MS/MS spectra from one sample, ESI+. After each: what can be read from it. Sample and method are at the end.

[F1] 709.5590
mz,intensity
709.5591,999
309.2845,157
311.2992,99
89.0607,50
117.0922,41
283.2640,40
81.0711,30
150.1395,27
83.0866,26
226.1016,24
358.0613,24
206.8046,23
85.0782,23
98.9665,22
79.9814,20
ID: Unknown. RT 7.0 min.

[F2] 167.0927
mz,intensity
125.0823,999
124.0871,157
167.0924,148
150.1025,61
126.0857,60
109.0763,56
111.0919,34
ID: Ion C7H11N4O+, likely [M+H]+ of C7H10N4O; structure open. (p = 0.95). RT 7.0 min.
Annotated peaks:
- 167.0924: C7H11N4O+ (precursor)
- 125.0823: C5H9N4+ (loss of C2H2O)
- 124.0871: C6H10N3+ (loss of HNCO)
- 109.0763: C6H9N2+ (loss of CH2N2O)
Structure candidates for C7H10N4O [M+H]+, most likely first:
- CC(=O)Nc1nc(C)nc(C)n1 (in silico), p=6%
- CC(=O)Nc1nnc(C)c(C)n1 (in silico), p=5%
- N-[6-(methylamino)pyrimidin-4-yl]acetamide, CNc1cc(NC(C)=O)ncn1, p=4%
- other, p=85%

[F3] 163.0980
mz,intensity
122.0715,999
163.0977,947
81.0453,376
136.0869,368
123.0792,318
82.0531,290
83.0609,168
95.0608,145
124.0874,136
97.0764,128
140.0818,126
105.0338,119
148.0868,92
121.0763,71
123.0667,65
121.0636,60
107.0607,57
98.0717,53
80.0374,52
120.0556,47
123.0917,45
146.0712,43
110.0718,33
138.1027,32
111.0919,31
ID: Composition C8H11N4+; not identified further. (p = 1.00). RT 7.0 min.
Annotated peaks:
- 163.0977: C8H11N4+ (precursor)
- 146.0712: C8H8N3+ (loss of NH3)
- 136.0869: C7H10N3+ (loss of HCN)
- 124.0874: C6H10N3+ (loss of C2HN)
- 123.0917: C7H11N2+ (loss of CN2)
- 123.0792: C6H9N3+•
- 123.0667: C5H7N4+ (loss of C3H4)
- 122.0715: C6H8N3+ (loss of C2H3N)
- 121.0763: C7H9N2+ (loss of CH2N2)
- 120.0556: C6H6N3+ (loss of C2H5N)
- 107.0607: C6H7N2+ (loss of C2H4N2)
- 98.0717: C4H8N3+ (loss of C4H3N)
- 97.0764: C5H9N2+ (loss of C3H2N2)
- 95.0608: C5H7N2+ (loss of C3H4N2)
- 83.0609: C4H7N2+ (loss of C4H4N2)
- 81.0453: C4H5N2+ (loss of C4H6N2)

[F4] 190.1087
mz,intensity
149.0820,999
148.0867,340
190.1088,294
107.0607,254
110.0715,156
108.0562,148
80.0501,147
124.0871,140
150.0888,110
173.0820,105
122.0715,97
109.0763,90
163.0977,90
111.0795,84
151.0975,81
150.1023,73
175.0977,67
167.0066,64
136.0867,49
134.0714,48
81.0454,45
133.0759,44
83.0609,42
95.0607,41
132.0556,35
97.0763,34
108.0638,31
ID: Composition C9H12N5+; not identified further. (p = 0.97). RT 7.0 min.
Annotated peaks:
- 190.1088: C9H12N5+ (precursor)
- 173.0820: C9H9N4+ (loss of NH3)
- 163.0977: C8H11N4+ (loss of HCN)
- 151.0975: C7H11N4+ (loss of C2HN)
- 150.1023: C8H12N3+ (loss of CN2)
- 149.0820: C7H9N4+ (loss of C2H3N)
- 148.0867: C8H10N3+ (loss of CH2N2)
- 136.0867: C7H10N3+ (loss of C2H2N2)
- 134.0714: C7H8N3+ (loss of C2H4N2)
- 133.0759: C8H9N2+ (loss of CH3N3)
- 124.0871: C6H10N3+ (loss of C3H2N2)
- 122.0715: C6H8N3+ (loss of C3H4N2)
- 110.0715: C5H8N3+ (loss of C4H4N2)
- 109.0763: C6H9N2+ (loss of C3H3N3)
- 108.0562: C5H6N3+ (loss of C4H6N2)
- 107.0607: C6H7N2+ (loss of C3H5N3)
- 95.0607: C5H7N2+ (loss of C4H5N3)
- 83.0609: C4H7N2+
- 81.0454: C4H5N2+
- 80.0501: C5H6N+

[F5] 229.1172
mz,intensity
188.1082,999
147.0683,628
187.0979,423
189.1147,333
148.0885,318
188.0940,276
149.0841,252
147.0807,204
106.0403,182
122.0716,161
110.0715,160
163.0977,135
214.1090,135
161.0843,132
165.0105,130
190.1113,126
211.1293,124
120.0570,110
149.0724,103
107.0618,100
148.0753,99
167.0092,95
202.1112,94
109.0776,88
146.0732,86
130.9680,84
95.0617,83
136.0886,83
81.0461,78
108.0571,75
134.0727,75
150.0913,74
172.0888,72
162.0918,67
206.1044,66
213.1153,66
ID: No annotation. RT 7.1 min.

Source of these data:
Organism or sample type: Homo sapiens
Acquired on: Q Exactive
Preparation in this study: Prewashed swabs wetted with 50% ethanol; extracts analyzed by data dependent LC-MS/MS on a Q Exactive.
Extract: 50% ethanol swab
Material: skin and surface swab
Study: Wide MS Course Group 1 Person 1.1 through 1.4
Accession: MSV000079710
